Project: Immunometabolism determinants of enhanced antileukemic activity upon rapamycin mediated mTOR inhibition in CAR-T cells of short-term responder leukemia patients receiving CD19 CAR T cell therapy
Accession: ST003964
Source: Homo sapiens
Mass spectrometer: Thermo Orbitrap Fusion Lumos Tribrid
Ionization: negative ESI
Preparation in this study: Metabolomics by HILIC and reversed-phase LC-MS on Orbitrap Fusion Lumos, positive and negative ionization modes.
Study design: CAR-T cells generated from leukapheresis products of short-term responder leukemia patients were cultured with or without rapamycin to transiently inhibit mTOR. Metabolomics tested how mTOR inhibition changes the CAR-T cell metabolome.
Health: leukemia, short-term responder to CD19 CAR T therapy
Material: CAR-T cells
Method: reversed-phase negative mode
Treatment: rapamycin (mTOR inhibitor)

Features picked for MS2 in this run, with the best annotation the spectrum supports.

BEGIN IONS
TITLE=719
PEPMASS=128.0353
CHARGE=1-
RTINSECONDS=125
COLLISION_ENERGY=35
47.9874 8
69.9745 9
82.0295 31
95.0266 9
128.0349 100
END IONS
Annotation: Composition C5H6NO3-; not identified further. Estimated probability 1.00.
Fragment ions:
  82.0295: C4H4NO-
  128.0349: C5H6NO3- (precursor)

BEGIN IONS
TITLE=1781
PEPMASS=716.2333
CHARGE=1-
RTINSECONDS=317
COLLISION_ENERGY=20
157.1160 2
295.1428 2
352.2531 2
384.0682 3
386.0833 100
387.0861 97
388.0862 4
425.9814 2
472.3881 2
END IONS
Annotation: C28H36F2N7O13- fits the precursor and fragments; [M-H]- of C28H37F2N7O13. Structure not assigned.

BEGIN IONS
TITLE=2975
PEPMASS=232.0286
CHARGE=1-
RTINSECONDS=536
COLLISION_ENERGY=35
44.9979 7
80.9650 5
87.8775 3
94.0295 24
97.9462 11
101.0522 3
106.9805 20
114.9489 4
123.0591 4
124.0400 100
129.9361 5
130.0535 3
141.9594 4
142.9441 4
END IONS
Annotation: Composition C8H10NO5S-; not identified further. Estimated probability 1.00.
Fragment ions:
  44.9979: CHO2-
  80.9650: HO3S-
  94.0295: C5H4NO-
  106.9805: C2H3O3S-
  124.0400: C6H6NO2-

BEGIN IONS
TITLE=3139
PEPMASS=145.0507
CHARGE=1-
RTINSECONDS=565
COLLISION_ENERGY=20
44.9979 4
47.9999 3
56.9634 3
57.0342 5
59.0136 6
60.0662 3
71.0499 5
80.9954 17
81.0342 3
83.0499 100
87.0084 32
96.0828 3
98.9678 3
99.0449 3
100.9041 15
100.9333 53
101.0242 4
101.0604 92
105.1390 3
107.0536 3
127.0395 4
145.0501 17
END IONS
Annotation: Composition C6H9O4-; not identified further. Estimated probability 1.00.
Fragment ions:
  57.0342: C3H5O-
  59.0136: C2H3O2-
  71.0499: C4H7O-
  83.0499: C5H7O-
  87.0084: C3H3O3-
  101.0242: C4H5O3-
  101.0604: C5H9O2-
  127.0395: C6H7O3-
  145.0501: C6H9O4- (precursor)

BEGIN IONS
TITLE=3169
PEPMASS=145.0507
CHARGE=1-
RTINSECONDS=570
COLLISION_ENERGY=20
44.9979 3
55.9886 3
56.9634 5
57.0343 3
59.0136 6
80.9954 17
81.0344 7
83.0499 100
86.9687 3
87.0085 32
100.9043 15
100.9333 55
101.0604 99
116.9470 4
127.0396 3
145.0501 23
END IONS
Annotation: Composition C6H9O4-; not identified further. Estimated probability 1.00.
Fragment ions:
  59.0136: C2H3O2-
  81.0344: C5H5O-
  83.0499: C5H7O-
  87.0085: C3H3O3-
  101.0604: C5H9O2-
  145.0501: C6H9O4- (precursor)

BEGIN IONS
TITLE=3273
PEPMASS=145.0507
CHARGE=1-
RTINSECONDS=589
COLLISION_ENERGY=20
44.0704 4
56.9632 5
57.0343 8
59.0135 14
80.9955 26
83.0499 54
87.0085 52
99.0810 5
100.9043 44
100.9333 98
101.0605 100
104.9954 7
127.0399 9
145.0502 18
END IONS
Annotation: Composition C6H9O4-; not identified further. Estimated probability 1.00.
Fragment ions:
  57.0343: C3H5O-
  59.0135: C2H3O2-
  83.0499: C5H7O-
  87.0085: C3H3O3-
  101.0605: C5H9O2-
  127.0399: C6H7O3-
  145.0502: C6H9O4- (precursor)

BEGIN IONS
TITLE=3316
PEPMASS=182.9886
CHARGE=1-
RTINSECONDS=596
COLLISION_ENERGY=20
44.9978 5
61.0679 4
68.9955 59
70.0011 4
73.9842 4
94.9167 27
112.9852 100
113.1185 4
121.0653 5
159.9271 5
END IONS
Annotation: Composition C3HF6O2-; not identified further. Estimated probability 0.92.
Fragment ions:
  44.9978: CHO2-
  68.9955: CF3-
  112.9852: C2F3O2-

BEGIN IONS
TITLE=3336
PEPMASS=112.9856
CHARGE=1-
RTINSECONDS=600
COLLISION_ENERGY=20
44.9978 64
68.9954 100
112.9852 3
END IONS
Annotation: Composition C2F3O2-; not identified further. Possibly formed in the source. Estimated probability 0.98.
Fragment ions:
  68.9954: CF3-
  112.9852: C2F3O2- (precursor)

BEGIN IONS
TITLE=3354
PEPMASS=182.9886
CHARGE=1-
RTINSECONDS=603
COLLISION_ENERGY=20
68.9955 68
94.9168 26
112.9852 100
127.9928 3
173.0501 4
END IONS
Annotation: Composition C3HF6O2-; not identified further. Estimated probability 0.99.
Fragment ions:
  68.9955: CF3-
  112.9852: C2F3O2-

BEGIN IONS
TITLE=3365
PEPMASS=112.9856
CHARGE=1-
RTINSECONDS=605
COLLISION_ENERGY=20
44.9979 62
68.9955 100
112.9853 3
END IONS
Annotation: Composition C2F3O2-; not identified further. Possibly formed in the source. Estimated probability 0.98.
Fragment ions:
  68.9955: CF3-
  112.9853: C2F3O2- (precursor)

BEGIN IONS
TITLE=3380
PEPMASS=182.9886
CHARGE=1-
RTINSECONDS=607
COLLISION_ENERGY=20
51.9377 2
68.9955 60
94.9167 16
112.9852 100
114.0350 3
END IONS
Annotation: Composition C3HF6O2-; not identified further. Estimated probability 0.99.
Fragment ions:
  68.9955: CF3-
  112.9852: C2F3O2-

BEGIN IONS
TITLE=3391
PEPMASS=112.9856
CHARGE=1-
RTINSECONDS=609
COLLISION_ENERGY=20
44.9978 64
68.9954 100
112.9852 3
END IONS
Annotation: Composition C2F3O2-; not identified further. Possibly formed in the source. Estimated probability 0.98.
Fragment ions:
  68.9954: CF3-
  112.9852: C2F3O2- (precursor)

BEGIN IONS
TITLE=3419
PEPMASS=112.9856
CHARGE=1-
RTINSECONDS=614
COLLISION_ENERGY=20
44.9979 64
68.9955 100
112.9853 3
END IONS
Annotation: Composition C2F3O2-; not identified further. Possibly formed in the source. Estimated probability 0.98.
Fragment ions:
  68.9955: CF3-
  112.9853: C2F3O2- (precursor)

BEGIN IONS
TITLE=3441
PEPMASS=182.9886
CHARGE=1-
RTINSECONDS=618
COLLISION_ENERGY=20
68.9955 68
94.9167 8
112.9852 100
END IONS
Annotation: Composition C3HF6O2-; not identified further. Estimated probability 0.99.
Fragment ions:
  68.9955: CF3-
  112.9852: C2F3O2-

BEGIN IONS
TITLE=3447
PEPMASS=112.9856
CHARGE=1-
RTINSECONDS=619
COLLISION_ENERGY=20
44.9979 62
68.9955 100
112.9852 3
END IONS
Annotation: Composition C2F3O2-; not identified further. Class: Carboxylic acids and derivatives. Possibly formed in the source. Estimated probability 0.98.
Fragment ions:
  68.9955: CF3-
  112.9852: C2F3O2- (precursor)

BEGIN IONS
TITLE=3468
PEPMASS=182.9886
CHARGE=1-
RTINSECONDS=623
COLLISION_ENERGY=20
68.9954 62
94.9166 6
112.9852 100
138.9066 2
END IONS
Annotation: Composition C3HF6O2-; not identified further. Estimated probability 0.92.
Fragment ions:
  68.9954: CF3-
  112.9852: C2F3O2-

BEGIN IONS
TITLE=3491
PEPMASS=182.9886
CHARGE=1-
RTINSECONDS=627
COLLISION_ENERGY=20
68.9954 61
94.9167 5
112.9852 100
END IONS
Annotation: Composition C3HF6O2-; not identified further. Class: Organooxygen compounds. Estimated probability 0.99.
Fragment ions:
  68.9954: CF3-
  112.9852: C2F3O2-

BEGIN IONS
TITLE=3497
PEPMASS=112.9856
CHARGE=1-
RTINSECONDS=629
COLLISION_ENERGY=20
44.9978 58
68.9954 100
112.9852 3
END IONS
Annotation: Composition C2F3O2-; not identified further. Class: Carboxylic acids and derivatives. Possibly formed in the source. Estimated probability 0.98.
Fragment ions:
  68.9954: CF3-
  112.9852: C2F3O2- (precursor)

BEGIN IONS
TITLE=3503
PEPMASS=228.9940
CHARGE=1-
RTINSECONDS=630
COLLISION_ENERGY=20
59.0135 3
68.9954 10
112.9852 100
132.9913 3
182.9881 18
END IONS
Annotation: Composition C4H3F6O4-; not identified further. Class: Organooxygen compounds. Estimated probability 0.99.
Fragment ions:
  68.9954: CF3-
  112.9852: C2F3O2-
  182.9881: C3HF6O2-

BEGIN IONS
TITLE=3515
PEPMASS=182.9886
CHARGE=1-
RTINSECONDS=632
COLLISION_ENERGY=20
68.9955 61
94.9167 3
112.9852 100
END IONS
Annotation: Composition C3HF6O2-; not identified further. Estimated probability 0.99.
Fragment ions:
  68.9955: CF3-
  112.9852: C2F3O2-

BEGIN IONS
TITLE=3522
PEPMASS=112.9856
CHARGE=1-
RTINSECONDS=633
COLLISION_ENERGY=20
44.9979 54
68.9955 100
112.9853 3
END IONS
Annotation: Composition C2F3O2-; not identified further. Possibly formed in the source. Estimated probability 0.98.
Fragment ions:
  68.9955: CF3-
  112.9853: C2F3O2- (precursor)

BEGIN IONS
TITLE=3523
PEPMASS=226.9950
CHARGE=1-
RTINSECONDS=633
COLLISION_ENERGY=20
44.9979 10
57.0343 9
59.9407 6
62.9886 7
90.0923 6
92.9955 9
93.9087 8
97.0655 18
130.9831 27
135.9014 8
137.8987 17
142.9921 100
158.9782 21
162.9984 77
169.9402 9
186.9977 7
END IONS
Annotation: Composition C5H2F7O2-; not identified further. Estimated probability 0.99.
Fragment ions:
  44.9979: CHO2-
  62.9886: CFO2-
  92.9955: C3F3-
  142.9921: C4F5-
  162.9984: C4HF6-

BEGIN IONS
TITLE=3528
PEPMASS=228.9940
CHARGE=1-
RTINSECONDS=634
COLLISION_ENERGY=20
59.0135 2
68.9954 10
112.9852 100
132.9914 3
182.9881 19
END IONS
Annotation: Composition C4H3F6O4-; not identified further. Estimated probability 0.99.
Fragment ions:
  68.9954: CF3-
  112.9852: C2F3O2-
  182.9881: C3HF6O2-

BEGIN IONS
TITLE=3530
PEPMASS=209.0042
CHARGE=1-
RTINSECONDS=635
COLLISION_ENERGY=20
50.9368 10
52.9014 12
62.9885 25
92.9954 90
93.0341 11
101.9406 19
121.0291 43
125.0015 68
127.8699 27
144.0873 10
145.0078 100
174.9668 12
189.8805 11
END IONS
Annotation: Composition C5H3F6O2-; not identified further. Estimated probability 0.99.
Fragment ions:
  62.9885: CFO2-
  92.9954: C3F3-
  125.0015: C4HF4-
  145.0078: C4H2F5-

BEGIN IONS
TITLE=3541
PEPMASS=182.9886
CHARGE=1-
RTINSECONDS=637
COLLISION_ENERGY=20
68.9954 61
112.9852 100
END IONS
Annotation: Composition C3HF6O2-; not identified further. Estimated probability 0.96.
Fragment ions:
  68.9954: CF3-
  112.9852: C2F3O2-
